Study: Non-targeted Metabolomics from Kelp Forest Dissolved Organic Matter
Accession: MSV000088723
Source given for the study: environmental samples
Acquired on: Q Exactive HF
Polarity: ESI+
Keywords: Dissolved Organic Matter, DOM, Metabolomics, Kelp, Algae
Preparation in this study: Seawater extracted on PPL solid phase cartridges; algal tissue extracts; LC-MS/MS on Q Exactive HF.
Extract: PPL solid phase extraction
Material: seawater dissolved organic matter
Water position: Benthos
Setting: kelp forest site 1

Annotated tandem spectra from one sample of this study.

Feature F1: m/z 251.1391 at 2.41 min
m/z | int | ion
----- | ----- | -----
251.139 | 79 | C13H19N2O3+ precursor
233.128 | 4 | 
233.092 | 6 | 
219.113 | 100 | C12H15N2O2+ (CH4O lost)
219.076 | 3 | 
206.119 | 3 | 
205.085 | 3 | 
191.119 | 26 | C11H15N2O+ (C2H4O2 lost)
177.104 | 7 | 
163.075 | 3 | 
135.080 | 5 | C9H11O+
133.102 | 3 | 
107.086 | 3 | 
105.070 | 3 | 
Annotation?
Ion C13H19N2O3+, likely [M+H]+ of C13H18N2O3; structure open.
Chance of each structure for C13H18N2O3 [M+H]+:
Lacosamide, COCC(NC(C)=O)C(=O)NCc1ccccc1, p=0.12
not listed, p=0.88

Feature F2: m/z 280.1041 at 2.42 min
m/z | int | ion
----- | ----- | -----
280.105 | 43 | C11H14N5O4+ precursor
248.077 | 8 | 
220.133 | 2 | 
220.083 | 35 | C9H10N5O2+ (C2H4O2 lost)
206.067 | 16 | C8H8N5O2+ (C3H6O2 lost)
188.057 | 100 | C8H6N5O+ (C3H8O3 lost)
160.062 | 3 | 
145.049 | 2 | 
136.062 | 32 | C5H6N5+
113.024 | 13 | C5H5O3+
What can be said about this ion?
Ion C11H14N5O4+, likely [M+H]+ of C11H13N5O4; structure open. Class: Carboxylic acids and derivatives.
Chance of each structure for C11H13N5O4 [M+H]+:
COC(=O)CC(Nc1ncnc2nc[nH]c12)C(=O)OC (in silico), p=0.17
not listed, p=0.83

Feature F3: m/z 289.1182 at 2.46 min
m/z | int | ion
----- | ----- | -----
289.118 | 100 | C15H17N2O4+ precursor
271.108 | 94 | C15H15N2O3+ (H2O lost)
257.128 | 14 | 
253.097 | 3 | 
245.128 | 21 | C14H17N2O2+ (CO2 lost)
243.112 | 5 | 
229.132 | 3 | 
225.103 | 5 | C14H13N2O+ (CH2O2 + H2O lost)
215.107 | 3 | 
210.080 | 5 | 
197.108 | 8 | C13H13N2+ (C2H4O4 lost)
176.092 | 4 | 
162.113 | 5 | 
100.112 | 27 | 
Best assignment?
Composition C15H17N2O4+; not identified further.

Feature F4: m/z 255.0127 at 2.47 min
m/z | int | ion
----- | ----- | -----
255.013 | 19 | C10H12BrN2O+ precursor
237.986 | 100 | C10H9BrNO+ (NH3 lost)
219.762 | 2 | 
209.955 | 14 | C8H5BrNO+ (C2H7N lost)
196.133 | 3 | 
195.064 | 2 | 
159.068 | 56 | C10H9NO+•
149.096 | 2 | 
149.060 | 2 | 
131.073 | 3 | 
82.065 | 3 | 
Which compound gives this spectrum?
Ion C10H12BrN2O+, likely [M+H]+ of C10H11BrN2O; structure open.

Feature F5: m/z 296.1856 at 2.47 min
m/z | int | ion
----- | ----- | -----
296.187 | 100 | C16H26NO4+ precursor
278.175 | 3 | C16H24NO3+ (H2O lost)
264.160 | 4 | C15H22NO3+ (CH4O lost)
264.124 | 4 | 
251.147 | 10 | 
250.144 | 5 | C14H20NO3+ (C2H6O lost)
236.165 | 5 | C14H22NO2+ (C2H4O2 lost)
232.097 | 3 | 
222.149 | 12 | C13H20NO2+ (C3H6O2 lost)
215.054 | 5 | 
208.133 | 5 | C12H18NO2+ (C4H8O2 lost)
204.103 | 3 | 
84.081 | 3 | C5H10N+
74.097 | 8 | C4H12N+
Which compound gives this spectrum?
Composition C16H26NO4+; not identified further.
